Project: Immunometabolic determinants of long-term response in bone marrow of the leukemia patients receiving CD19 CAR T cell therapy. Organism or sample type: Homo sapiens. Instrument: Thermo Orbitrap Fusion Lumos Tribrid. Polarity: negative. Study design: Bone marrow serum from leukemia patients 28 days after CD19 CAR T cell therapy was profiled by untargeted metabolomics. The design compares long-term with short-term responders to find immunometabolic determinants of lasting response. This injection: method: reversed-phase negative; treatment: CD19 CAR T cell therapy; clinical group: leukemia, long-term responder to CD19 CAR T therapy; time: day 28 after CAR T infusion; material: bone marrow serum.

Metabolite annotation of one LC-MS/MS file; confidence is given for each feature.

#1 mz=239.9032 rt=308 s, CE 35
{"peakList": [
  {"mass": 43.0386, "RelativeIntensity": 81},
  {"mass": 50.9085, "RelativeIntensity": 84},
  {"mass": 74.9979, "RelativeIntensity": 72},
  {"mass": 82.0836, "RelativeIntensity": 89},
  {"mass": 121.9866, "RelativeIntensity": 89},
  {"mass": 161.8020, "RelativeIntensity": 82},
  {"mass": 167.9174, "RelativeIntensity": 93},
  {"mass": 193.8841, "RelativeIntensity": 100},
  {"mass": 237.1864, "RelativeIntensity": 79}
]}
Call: Unknown.

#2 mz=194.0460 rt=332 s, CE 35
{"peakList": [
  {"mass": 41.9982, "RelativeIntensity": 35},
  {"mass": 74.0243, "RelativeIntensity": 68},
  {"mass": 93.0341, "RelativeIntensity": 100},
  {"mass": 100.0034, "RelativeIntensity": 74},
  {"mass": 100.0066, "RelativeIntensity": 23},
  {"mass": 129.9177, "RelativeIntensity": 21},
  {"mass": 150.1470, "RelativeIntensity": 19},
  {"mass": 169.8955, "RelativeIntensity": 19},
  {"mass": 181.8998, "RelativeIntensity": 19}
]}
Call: The ion is C9H8NO4-.
Peak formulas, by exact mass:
41.9982 CNO-
74.0243 C2H4NO2-
93.0341 C6H5O-
100.0034 C3H2NO3- loss of C6H6O

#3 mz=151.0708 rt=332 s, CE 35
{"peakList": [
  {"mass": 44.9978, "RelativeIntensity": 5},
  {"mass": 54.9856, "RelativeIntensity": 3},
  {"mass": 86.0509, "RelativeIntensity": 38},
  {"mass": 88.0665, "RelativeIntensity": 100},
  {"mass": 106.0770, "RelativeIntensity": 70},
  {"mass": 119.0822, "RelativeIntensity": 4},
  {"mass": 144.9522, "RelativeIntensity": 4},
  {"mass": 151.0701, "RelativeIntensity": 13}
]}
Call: Not annotated.

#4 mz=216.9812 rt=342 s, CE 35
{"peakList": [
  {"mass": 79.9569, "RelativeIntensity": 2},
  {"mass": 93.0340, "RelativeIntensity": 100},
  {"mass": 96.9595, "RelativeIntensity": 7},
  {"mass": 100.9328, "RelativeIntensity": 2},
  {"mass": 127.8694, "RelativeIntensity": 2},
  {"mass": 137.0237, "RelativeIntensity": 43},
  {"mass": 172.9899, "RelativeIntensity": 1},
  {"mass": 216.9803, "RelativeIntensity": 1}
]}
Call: Ion formula probably C7H5O6S-.
Possible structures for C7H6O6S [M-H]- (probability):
0.11 4-Hydroxybenzoic acid sulfate, O=C(O)c1ccc(OS(=O)(=O)O)cc1
0.10 3-Hydroxybenzoic acid sulfate, O=C(O)c1cccc(OS(=O)(=O)O)c1
0.79 not listed
Peak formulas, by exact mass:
93.0340 C6H5O-
96.9595 HO4S-
137.0237 C7H5O3- loss of SO3
216.9803 C7H5O6S- (precursor)

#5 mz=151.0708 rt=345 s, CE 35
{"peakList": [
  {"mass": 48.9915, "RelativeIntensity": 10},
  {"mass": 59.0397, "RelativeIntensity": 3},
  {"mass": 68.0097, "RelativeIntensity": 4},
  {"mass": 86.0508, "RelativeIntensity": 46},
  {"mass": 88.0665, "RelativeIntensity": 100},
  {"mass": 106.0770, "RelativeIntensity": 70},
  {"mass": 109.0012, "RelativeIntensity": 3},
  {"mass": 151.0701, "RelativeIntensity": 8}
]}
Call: No annotation.

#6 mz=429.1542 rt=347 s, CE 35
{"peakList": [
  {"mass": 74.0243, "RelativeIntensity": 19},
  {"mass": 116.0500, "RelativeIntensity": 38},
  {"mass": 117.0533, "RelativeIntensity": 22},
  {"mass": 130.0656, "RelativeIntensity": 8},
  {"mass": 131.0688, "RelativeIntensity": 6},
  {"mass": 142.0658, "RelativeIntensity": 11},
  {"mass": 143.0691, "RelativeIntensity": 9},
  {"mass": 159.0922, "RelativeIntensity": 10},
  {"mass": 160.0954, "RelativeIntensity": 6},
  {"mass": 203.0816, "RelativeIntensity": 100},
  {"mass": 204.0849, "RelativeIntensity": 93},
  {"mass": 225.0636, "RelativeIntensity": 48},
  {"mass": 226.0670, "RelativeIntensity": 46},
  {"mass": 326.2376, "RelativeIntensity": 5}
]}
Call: The ion is C22H22N4NaO4-. Another ion of the same compound would help confirm this.
Peak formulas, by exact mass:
74.0243 C2H4NO2-
116.0500 C8H6N-
130.0656 C9H8N-
142.0658 C10H8N-
159.0922 C10H11N2-
203.0816 C11H11N2O2-
225.0636 C11H10N2NaO2-

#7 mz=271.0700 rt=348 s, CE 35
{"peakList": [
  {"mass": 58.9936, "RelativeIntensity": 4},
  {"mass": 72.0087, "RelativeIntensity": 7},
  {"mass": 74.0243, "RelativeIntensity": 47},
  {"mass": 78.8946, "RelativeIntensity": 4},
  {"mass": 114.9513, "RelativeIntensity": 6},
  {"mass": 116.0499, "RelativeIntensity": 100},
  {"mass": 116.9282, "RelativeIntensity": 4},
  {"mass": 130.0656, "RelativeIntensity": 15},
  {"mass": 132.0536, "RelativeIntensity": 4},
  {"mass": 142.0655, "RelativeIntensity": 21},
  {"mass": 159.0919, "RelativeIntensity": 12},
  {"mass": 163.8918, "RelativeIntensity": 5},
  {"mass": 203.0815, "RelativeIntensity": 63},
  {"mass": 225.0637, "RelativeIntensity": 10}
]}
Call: The ion is C12H12N2NaO4-. Class: Indoles and derivatives. Another ion of the same compound would help confirm this.
Peak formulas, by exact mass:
72.0087 C2H2NO2-
74.0243 C2H4NO2-
116.0499 C8H6N-
130.0656 C9H8N-
142.0655 C10H8N-
159.0919 C10H11N2-
203.0815 C11H11N2O2- loss of CHNaO2
225.0637 C11H10N2NaO2- loss of CH2O2

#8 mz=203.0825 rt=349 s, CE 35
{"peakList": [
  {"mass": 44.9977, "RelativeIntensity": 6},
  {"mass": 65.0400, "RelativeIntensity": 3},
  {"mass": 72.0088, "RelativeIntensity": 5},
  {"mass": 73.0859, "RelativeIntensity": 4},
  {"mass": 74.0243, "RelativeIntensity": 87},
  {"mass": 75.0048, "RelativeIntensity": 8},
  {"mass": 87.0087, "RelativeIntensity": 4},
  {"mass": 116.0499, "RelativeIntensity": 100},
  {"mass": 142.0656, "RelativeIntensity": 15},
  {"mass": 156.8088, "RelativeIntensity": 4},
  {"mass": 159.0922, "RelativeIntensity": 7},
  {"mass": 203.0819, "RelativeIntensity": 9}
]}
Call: The ion is C11H11N2O2-.
Peak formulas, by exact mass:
44.9977 CHO2-
72.0088 C2H2NO2-
74.0243 C2H4NO2-
116.0499 C8H6N- loss of C3H5NO2
142.0656 C10H8N- loss of CH3NO2
159.0922 C10H11N2- loss of CO2
203.0819 C11H11N2O2- (precursor)

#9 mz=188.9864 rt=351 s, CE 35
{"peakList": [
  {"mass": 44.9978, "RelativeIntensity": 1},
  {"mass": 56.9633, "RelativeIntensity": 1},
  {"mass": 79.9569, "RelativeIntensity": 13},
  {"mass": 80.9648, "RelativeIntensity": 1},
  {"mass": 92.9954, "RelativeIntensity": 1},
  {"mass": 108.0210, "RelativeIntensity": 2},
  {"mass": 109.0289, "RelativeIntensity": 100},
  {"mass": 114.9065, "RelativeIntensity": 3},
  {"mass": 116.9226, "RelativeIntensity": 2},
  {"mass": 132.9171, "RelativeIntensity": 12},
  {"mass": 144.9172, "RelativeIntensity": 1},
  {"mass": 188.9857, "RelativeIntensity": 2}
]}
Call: Ion C6H5O5S-, likely [M-H]- of C6H6O5S; structure open.
Possible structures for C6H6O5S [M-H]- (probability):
0.23 Pyrocatechol sulfate, O=S(=O)(O)Oc1ccccc1O
0.05 Quinol sulfate, O=S(=O)(O)Oc1ccc(O)cc1
0.72 not listed
Peak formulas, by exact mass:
109.0289 C6H5O2- loss of SO3
188.9857 C6H5O5S- (precursor)

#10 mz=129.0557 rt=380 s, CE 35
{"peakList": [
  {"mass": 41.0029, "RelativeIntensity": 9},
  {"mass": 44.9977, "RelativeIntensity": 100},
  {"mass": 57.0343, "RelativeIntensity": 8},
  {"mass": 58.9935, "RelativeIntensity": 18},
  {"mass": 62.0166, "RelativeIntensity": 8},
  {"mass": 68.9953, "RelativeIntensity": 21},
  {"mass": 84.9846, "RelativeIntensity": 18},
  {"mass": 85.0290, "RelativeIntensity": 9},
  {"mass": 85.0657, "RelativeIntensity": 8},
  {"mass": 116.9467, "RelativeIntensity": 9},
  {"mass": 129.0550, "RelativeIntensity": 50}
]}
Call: The ion is C6H9O3-.
Peak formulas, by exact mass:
41.0029 C2HO- loss of C4H8O2
44.9977 CHO2- loss of C5H8O
57.0343 C3H5O- loss of C3H4O2
85.0290 C4H5O2- loss of C2H4O
85.0657 C5H9O- loss of CO2
129.0550 C6H9O3- (precursor)

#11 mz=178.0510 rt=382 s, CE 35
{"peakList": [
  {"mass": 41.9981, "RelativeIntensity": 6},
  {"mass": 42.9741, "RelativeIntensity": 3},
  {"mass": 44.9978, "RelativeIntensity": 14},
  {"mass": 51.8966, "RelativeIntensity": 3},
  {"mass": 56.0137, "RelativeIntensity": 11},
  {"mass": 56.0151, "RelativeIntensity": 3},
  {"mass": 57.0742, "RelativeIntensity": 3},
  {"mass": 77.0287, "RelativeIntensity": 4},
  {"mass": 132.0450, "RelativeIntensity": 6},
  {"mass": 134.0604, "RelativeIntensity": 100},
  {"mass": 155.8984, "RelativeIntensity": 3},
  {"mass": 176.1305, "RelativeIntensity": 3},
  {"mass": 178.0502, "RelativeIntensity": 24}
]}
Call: The ion is C9H8NO3-.
Peak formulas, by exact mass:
41.9981 CNO-
44.9978 CHO2-
56.0137 C2H2NO-
132.0450 C8H6NO- loss of CH2O2
134.0604 C8H8NO- loss of CO2
178.0502 C9H8NO3- (precursor)

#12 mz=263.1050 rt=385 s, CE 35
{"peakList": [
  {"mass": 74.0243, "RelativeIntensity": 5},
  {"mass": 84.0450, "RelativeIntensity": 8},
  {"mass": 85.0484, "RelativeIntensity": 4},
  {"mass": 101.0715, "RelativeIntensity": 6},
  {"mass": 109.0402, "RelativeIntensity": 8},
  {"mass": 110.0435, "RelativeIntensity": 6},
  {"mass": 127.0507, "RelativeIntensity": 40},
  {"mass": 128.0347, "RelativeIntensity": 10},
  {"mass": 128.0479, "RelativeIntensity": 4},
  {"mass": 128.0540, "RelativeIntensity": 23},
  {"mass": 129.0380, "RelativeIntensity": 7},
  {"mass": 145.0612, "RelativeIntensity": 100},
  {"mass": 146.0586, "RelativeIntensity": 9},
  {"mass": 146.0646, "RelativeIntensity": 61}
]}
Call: Best structure, with high confidence: Phenylacetylglutamine, NC(=O)CCC(NC(=O)Cc1ccccc1)C(=O)O (C13H16N2O4, [M-H]-). Class: Carboxylic acids and derivatives.
Possible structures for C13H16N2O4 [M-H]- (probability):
0.97 Phenylacetylglutamine, NC(=O)CCC(NC(=O)Cc1ccccc1)C(=O)O
0.03 not listed
Peak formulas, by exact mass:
74.0243 C2H4NO2- glycinate
84.0450 C4H6NO-
101.0715 C4H9N2O-
109.0402 C5H5N2O-
127.0507 C5H7N2O2-
128.0347 C5H6NO3- (piece *C(CCC(N)=O)C(=O)O)
145.0612 C5H9N2O3- (piece *NC(CCC(N)=O)C(=O)O)
